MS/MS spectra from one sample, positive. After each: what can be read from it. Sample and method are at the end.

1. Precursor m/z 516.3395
small peaks, below 10%	303.1626	302.1615	170.1368	169.1341 [C9H17N2O+]	159.0918 [C10H11N2+]	143.1181 [C7H15N2O+]	132.1020 [C6H14NO2+]	101.0710	89.0595	72.0807	70.0650 [C4H8N+]
mid-size peaks, 10-30%	328.2245	302.2090	189.1238 [C8H17N2O3+]	171.1131 [C8H15N2O2+]
big peaks, above 30% of base peak	215.1397 [C10H19N2O3+]	187.1445 [C9H19N2O2+]	86.0963 [C5H12N+]
Interpretation: Likely formula C24H45N5O7 ([M+H]+, ion C24H46N5O7+). Estimated probability 0.94. tR 5.3 min.

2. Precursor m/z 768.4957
small peaks, below 10%	768.4949 [C34H74NO17+ (precursor)]	221.1387 [C10H21O5+]	175.0966 [C8H15O4+]	131.0701 [C6H11O3+]
mid-size peaks, 10-30%	177.1122 [C8H17O4+]	87.0438 [C4H7O2+]
big peaks, above 30% of base peak	133.0858	89.0594 [C4H9O2+]
Interpretation: Likely formula C34H70O17 ([M+NH4]+, ion C34H74NO17+). Class: Organooxygen compounds. Estimated probability 0.90. tR 5.3 min.
Structure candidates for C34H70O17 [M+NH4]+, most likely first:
  0.07 CCC(CO)(COCCOCCOCCOCCOCCOCCOCCO)COCCOCCOCCOCCOCCOCCOCCO (in silico)
  0.04 CCC(COCCOCCOCCOCCO)(COCCOCCOCCOCCOCCO)COCCOCCOCCOCCOCCO (in silico)
  0.89 none of these

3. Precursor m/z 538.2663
small peaks, below 10%	373.1884	187.1077	187.0873 [C11H11N2O+]	180.0771	170.0603 [C11H8NO+]	144.0806 [C10H10N+]	136.0760	132.0807 [C9H10N+]	98.0597	86.0962 [C5H12N+]	72.0807 [C4H10N+]
mid-size peaks, 10-30%	352.1670	159.1130 [C7H15N2O2+]	130.0652 [C9H8N+]	120.0808 [C8H10N+]
big peaks, above 30% of base peak	335.1405	159.0918 [C10H11N2+]
Interpretation: Likely formula C28H35N5O6 ([M+H]+, ion C28H36N5O6+). Estimated probability 0.99. tR 5.3 min.
Structure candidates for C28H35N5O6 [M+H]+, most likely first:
  0.19 CC(C)C(NC(=O)C(N)CO)C(=O)NC(Cc1c[nH]c2ccccc12)C(=O)NC(Cc1ccccc1)C(=O)O (in silico)
  0.05 CC(C)C(N)C(=O)NC(CO)C(=O)NC(Cc1c[nH]c2ccccc12)C(=O)NC(Cc1ccccc1)C(=O)O (in silico)
  0.76 none of these

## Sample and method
Organism or sample type: Burkholderia
Mass spectrometer: Orbitrap ID-X
Study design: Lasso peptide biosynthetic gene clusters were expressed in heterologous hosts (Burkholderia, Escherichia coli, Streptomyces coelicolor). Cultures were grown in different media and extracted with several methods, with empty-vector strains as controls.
Extract: XAD resin
Genotype: empty vector control
Method: Orbitrap ID-X LC-MS/MS
Dataset: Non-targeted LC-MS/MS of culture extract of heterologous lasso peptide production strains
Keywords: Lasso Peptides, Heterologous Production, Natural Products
